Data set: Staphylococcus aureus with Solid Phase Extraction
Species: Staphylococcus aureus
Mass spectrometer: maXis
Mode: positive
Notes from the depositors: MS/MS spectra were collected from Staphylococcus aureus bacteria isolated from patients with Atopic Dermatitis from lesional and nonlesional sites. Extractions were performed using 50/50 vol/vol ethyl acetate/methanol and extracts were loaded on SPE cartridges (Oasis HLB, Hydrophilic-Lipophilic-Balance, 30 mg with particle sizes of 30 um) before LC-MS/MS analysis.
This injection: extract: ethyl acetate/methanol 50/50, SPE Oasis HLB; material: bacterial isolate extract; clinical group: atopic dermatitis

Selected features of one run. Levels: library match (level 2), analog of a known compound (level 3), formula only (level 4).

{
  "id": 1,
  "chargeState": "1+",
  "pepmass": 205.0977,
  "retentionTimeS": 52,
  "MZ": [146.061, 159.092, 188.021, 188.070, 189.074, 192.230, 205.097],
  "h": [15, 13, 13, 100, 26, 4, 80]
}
Ion formula C11H13N2O2+; adduct and structure open. (p = 0.92).
Assigned peaks: m/z 205.097 precursor; m/z 188.070 C11H10NO2+ loss of NH3; m/z 159.092 C10H11N2+ loss of CH2O2; m/z 146.061 C9H8NO+ loss of C2H5NO

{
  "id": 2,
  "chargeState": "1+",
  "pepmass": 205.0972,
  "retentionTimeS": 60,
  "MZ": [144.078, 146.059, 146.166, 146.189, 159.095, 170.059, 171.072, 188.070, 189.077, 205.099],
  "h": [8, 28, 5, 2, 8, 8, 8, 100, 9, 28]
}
Level 2: Tryptophan | C11H12N2O2 | [M+H]+ | NC(Cc1c[nH]c2ccccc12)C(=O)O Ambiguous: O=C(O)CNCc1c[nH]c2ccccc12 fits too. Belongs to Organoheterocyclic compounds > Indoles and derivatives.
Assigned peaks: m/z 188.070 C11H10NO2+ loss of NH3; m/z 170.059 C11H8NO+ loss of H2O + NH3; m/z 146.059 C9H8NO+ loss of C2H5NO

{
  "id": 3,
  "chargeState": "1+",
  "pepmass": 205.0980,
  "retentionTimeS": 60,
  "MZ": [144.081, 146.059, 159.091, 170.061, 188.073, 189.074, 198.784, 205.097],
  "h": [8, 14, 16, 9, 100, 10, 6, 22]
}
Level 2: Tryptophan | C11H12N2O2 | [M+H]+ | C(c1c[nH]c2ccccc12)C(N)C(=O)O The spectrum does not separate it from O=C(O)CNCc1c[nH]c2ccccc12. Belongs to Organoheterocyclic compounds > Indoles and derivatives.
Assigned peaks: m/z 205.097 precursor; m/z 170.061 C11H8NO+ loss of H2O + NH3; m/z 159.091 C10H11N2+ loss of CH2O2; m/z 146.059 C9H8NO+ loss of C2H5NO; m/z 144.081 C10H10N+ loss of CH3NO2

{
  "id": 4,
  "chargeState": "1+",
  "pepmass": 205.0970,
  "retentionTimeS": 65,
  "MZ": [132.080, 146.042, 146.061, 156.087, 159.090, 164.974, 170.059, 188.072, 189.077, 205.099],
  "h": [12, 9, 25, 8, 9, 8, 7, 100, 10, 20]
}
C11H12N2O2, seen as [M+H]+. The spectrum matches Tryptophan, NC(Cc1c[nH]c2ccccc12)C(=O)O (MSI level 2). Ambiguous: O=C(O)CNCc1c[nH]c2ccccc12 fits too. (Organoheterocyclic compounds > Indoles and derivatives).
Assigned peaks: m/z 170.059 C11H8NO+ loss of H2O + NH3; m/z 159.090 C10H11N2+ loss of CH2O2; m/z 146.061 C9H8NO+ loss of C2H5NO; m/z 132.080 C9H10N+ loss of C2H3NO2

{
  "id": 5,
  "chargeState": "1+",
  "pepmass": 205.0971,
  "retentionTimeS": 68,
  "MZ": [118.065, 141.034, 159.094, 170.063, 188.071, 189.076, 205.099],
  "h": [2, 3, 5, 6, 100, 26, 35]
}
Ion formula C11H13N2O2+; adduct and structure open. Class: Indoles and derivatives. (p = 1.00).
Assigned peaks: m/z 188.071 C11H10NO2+ loss of NH3

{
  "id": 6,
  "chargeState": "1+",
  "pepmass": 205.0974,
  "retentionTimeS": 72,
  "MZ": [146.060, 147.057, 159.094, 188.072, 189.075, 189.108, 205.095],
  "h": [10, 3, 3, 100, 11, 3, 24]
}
Ion formula C11H13N2O2+; adduct and structure open. Class: Indoles and derivatives. (p = 1.00).
Assigned peaks: m/z 205.095 precursor; m/z 188.072 C11H10NO2+ loss of NH3; m/z 146.060 C9H8NO+ loss of C2H5NO

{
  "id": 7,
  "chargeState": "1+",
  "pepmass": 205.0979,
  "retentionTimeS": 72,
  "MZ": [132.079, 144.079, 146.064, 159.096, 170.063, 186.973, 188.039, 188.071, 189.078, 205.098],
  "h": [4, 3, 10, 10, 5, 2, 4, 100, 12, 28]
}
Tryptophan, C11H12N2O2, [M+H]+, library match (level 2). SMILES NC(Cc1c[nH]c2ccccc12)C(=O)O Ambiguous: O=C(O)CNCc1c[nH]c2ccccc12 fits too. Class: Indoles and derivatives.
Assigned peaks: m/z 205.098 precursor; m/z 188.071 C11H10NO2+ loss of NH3; m/z 144.079 C10H10N+ loss of CH3NO2; m/z 132.079 C9H10N+ loss of C2H3NO2

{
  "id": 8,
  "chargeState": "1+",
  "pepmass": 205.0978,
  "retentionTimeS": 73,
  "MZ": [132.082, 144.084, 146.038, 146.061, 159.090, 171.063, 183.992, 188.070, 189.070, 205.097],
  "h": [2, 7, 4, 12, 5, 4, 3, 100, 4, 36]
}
Level 2: Tryptophan | C11H12N2O2 | [M+H]+ | NC(Cc1c[nH]c2ccccc12)C(=O)O Alternative with the same formula: O=C(O)CNCc1c[nH]c2ccccc12. Class: Organoheterocyclic compounds > Indoles and derivatives.
Assigned peaks: m/z 205.097 precursor; m/z 188.070 C11H10NO2+ loss of NH3; m/z 159.090 C10H11N2+ loss of CH2O2; m/z 146.061 C9H8NO+ loss of C2H5NO; m/z 132.082 C9H10N+ loss of C2H3NO2

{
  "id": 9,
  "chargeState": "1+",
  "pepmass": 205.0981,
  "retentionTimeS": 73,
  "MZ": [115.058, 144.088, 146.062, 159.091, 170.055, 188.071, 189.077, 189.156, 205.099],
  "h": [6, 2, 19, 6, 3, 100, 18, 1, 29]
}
Ion formula C11H13N2O2+; adduct and structure open. Class: Indoles and derivatives. (p = 1.00).
Assigned peaks: m/z 205.099 precursor; m/z 188.071 C11H10NO2+ loss of NH3; m/z 159.091 C10H11N2+ loss of CH2O2

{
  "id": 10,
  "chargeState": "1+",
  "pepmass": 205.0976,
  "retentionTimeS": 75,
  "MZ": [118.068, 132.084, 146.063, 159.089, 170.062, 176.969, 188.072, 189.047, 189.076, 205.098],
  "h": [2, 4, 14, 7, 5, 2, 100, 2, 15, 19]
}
Level 2: Tryptophan | C11H12N2O2 | [M+H]+ | NC(Cc1c[nH]c2ccccc12)C(=O)O The isomer O=C(O)CNCc1c[nH]c2ccccc12 fits about as well. Compound class: Indoles and derivatives.
Assigned peaks: m/z 205.098 precursor; m/z 188.072 C11H10NO2+ loss of NH3

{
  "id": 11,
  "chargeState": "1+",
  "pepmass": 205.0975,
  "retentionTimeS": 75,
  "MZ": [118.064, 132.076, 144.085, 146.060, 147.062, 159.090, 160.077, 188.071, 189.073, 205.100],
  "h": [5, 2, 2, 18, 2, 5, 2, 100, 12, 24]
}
[M+H]+ of Tryptophan (C11H12N2O2); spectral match. NC(Cc1c[nH]c2ccccc12)C(=O)O Could also be O=C(O)CNCc1c[nH]c2ccccc12. (Organoheterocyclic compounds > Indoles and derivatives).
Assigned peaks: m/z 188.071 C11H10NO2+ loss of NH3; m/z 159.090 C10H11N2+ loss of CH2O2; m/z 146.060 C9H8NO+ loss of C2H5NO; m/z 118.064 C8H8N+ loss of C3H5NO2

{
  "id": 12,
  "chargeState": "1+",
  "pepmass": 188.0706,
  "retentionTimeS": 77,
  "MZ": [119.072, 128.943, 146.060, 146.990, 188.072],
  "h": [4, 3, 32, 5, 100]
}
Ion formula C11H10NO2+; adduct and structure open. (p = 0.92).
Assigned peaks: m/z 188.072 precursor; m/z 146.060 C9H8NO+ loss of C2H2O

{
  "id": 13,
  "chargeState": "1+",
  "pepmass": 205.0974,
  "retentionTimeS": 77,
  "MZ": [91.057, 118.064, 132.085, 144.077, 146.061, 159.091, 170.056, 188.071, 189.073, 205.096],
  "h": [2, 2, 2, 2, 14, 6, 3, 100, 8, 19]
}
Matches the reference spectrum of Tryptophan. Formula C11H12N2O2, ion [M+H]+, structure NC(Cc1c[nH]c2ccccc12)C(=O)O. The isomer O=C(O)CNCc1c[nH]c2ccccc12 fits about as well. Belongs to Organoheterocyclic compounds > Indoles and derivatives.
Assigned peaks: m/z 205.096 precursor; m/z 188.071 C11H10NO2+ loss of NH3; m/z 159.091 C10H11N2+ loss of CH2O2; m/z 118.064 C8H8N+ loss of C3H5NO2

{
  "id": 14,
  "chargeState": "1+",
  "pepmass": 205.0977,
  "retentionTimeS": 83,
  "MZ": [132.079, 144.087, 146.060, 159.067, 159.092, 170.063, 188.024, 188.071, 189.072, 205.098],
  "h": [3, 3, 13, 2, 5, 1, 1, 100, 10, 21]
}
Ion formula C11H13N2O2+; adduct and structure open. Class: Indoles and derivatives. (p = 1.00).
Assigned peaks: m/z 205.098 precursor; m/z 188.071 C11H10NO2+ loss of NH3; m/z 159.092 C10H11N2+ loss of CH2O2; m/z 146.060 C9H8NO+ loss of C2H5NO

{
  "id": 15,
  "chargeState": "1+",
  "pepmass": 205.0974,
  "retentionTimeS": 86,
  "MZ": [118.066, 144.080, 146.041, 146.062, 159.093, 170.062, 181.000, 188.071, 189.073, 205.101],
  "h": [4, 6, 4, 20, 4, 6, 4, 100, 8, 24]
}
C11H12N2O2, seen as [M+H]+. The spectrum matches Tryptophan, NC(Cc1c[nH]c2ccccc12)C(=O)O (MSI level 2). The spectrum does not separate it from O=C(O)CNCc1c[nH]c2ccccc12. Class: Organoheterocyclic compounds / Indoles and derivatives.
Assigned peaks: m/z 188.071 C11H10NO2+ loss of NH3; m/z 159.093 C10H11N2+ loss of CH2O2; m/z 144.080 C10H10N+ loss of CH3NO2; m/z 118.066 C8H8N+ loss of C3H5NO2

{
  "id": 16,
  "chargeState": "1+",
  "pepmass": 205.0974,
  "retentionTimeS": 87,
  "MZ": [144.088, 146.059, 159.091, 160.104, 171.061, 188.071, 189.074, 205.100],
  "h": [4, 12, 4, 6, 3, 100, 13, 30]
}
Ion formula C11H13N2O2+; adduct and structure open. Class: Indoles and derivatives. (p = 1.00).
Assigned peaks: m/z 188.071 C11H10NO2+ loss of NH3; m/z 146.059 C9H8NO+ loss of C2H5NO

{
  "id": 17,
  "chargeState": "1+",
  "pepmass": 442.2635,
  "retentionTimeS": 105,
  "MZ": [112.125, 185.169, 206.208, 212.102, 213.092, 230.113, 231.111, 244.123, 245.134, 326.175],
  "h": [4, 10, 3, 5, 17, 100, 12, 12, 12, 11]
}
Likely formula C20H35N5O6 ([M+H]+, ion C20H36N5O6+). (p = 0.96).
Assigned peaks: m/z 244.123 C5H18N5O6+ loss of C15H18; m/z 231.111 C13H15N2O2+; m/z 230.113 C9H16N3O4+; m/z 213.092 C14H13O2+; m/z 212.102 C9H14N3O3+
Chance of each structure for C20H35N5O6 [M+H]+: CCC(C)C(N)C(=O)NC(C(=O)N1CCCC1C(=O)NC(CC(N)=O)C(=O)O)C(C)C (in silico) 10%; CC(C)CC(N)C(=O)NC(C(=O)N1CCCC1C(=O)NC(CC(N)=O)C(=O)O)C(C)C (in silico) 7%; other 83%

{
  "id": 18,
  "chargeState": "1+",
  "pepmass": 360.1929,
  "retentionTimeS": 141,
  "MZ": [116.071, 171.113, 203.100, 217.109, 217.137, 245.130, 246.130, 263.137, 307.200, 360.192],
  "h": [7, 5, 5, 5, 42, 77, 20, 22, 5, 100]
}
Likely formula C19H25N3O4 ([M+H]+, ion C19H26N3O4+). (p = 0.94).
Assigned peaks: m/z 360.192 precursor; m/z 263.137 C14H19N2O3+ loss of C5H7NO; m/z 245.130 C14H17N2O2+ loss of C5H9NO2; m/z 203.100 C8H15N2O4+ loss of C11H11N; m/z 171.113 C8H15N2O2+ loss of C11H11NO2; m/z 116.071 C5H10NO2+
Chance of each structure for C19H25N3O4 [M+H]+: Pro-Phe-Pro, O=C(NC(Cc1ccccc1)C(=O)N1CCCC1C(=O)O)C1CCCN1 53%; Phe-Pro-Pro, NC(Cc1ccccc1)C(=O)N1CCCC1C(=O)N1CCCC1C(=O)O 10%; other 37%

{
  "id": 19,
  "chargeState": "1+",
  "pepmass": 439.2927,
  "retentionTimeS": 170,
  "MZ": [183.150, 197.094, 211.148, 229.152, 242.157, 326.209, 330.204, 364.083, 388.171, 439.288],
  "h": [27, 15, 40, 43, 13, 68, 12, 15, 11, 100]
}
Likely formula C22H38N4O5 ([M+H]+, ion C22H39N4O5+). Class: Polypeptides. (p = 0.93).
Assigned peaks: m/z 439.288 precursor; m/z 229.152 C11H21N2O3+; m/z 211.148 C16H19+; m/z 197.094 C14H13O+; m/z 183.150 C10H19N2O+
Chance of each structure for C22H38N4O5 [M+H]+: CC(C)CC(N)C(=O)N1CCCC1C(=O)N1CCCC1C(=O)NC(CC(C)C)C(=O)O 9%; CCC(C)C(N)C(=O)N1CCCC1C(=O)N1CCCC1C(=O)NC(CC(C)C)C(=O)O (in silico) 7%; CCC(C)C(NC(=O)C1CCCN1C(=O)C1CCCN1C(=O)C(N)CC(C)C)C(=O)O (in silico) 4%; CCC(C)C(N)C(=O)N1CCCC1C(=O)N1CCCC1C(=O)NC(C(=O)O)C(C)CC (in silico) 4%; other 76%

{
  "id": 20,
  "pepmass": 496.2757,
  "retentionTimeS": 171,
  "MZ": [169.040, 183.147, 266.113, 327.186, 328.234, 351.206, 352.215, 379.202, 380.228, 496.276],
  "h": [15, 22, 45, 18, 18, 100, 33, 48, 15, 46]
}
Not annotated.

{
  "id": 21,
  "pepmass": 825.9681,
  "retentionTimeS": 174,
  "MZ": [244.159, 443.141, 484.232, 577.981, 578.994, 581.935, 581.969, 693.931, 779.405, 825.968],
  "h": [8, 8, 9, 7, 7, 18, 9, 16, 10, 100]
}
No confident match or formula.

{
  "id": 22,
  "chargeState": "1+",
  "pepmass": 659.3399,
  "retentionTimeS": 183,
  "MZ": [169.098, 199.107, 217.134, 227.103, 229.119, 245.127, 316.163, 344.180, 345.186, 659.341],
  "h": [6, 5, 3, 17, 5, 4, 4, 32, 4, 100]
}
Likely formula C32H46N6O9 ([M+H]+, ion C32H47N6O9+). Class: Carboxylic acids and derivatives. (p = 0.95).
Assigned peaks: m/z 659.341 precursor; m/z 245.127 C14H17N2O2+; m/z 217.134 C13H17N2O+; m/z 199.107 C9H15N2O3+; m/z 169.098 C8H13N2O2+
Chance of each structure for C32H46N6O9 [M+H]+: CC(N)C(=O)N1CCCC1C(=O)NC(Cc1ccccc1)C(=O)N1CCCC1C(=O)NC(CCC(=O)O)C(=O)NC(C(=O)O)C(C)C (in silico) 16%; other 84%

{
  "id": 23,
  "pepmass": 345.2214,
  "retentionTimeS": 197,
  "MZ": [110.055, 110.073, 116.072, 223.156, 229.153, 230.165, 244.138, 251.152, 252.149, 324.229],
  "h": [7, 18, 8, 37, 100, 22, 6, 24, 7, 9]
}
No confident match or formula.

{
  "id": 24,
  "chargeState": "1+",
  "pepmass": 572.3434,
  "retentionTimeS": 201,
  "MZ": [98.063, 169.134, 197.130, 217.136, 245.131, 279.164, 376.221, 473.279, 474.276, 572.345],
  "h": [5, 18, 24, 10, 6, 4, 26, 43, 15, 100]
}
Likely formula C30H45N5O6 ([M+H]+, ion C30H46N5O6+). Class: Polypeptides. (p = 0.96).
Assigned peaks: m/z 474.276 C29H36N3O3+ loss of CH10N2O3; m/z 473.279 C25H37N4O5+ loss of C5H9NO; m/z 279.164 C10H23N4O5+; m/z 245.131 C19H17+; m/z 197.130 C15H17+; m/z 169.134 C9H17N2O+
Chance of each structure for C30H45N5O6 [M+H]+: CC(C)CC(NC(=O)C(Cc1ccccc1)NC(=O)C1CCCN1C(=O)C1CCCN1C(=O)C(N)C(C)C)C(=O)O 45%; CCC(C)C(NC(=O)C(Cc1ccccc1)NC(=O)C1CCCN1C(=O)C1CCCN1C(=O)C(N)C(C)C)C(=O)O (in silico) 4%; other 51%

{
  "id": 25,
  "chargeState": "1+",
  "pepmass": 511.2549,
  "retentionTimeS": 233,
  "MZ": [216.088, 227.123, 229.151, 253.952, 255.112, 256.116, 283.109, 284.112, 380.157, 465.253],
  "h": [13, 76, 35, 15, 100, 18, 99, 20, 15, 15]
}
Likely formula C27H34N4O6 ([M+H]+, ion C27H35N4O6+). (p = 0.92).
Assigned peaks: m/z 465.253 C26H33N4O4+ loss of CH2O2; m/z 380.157 C21H22N3O4+ loss of C6H13NO2; m/z 283.109 C16H15N2O3+; m/z 255.112 C15H15N2O2+; m/z 229.151 C11H21N2O3+; m/z 227.123 C7H19N2O6+
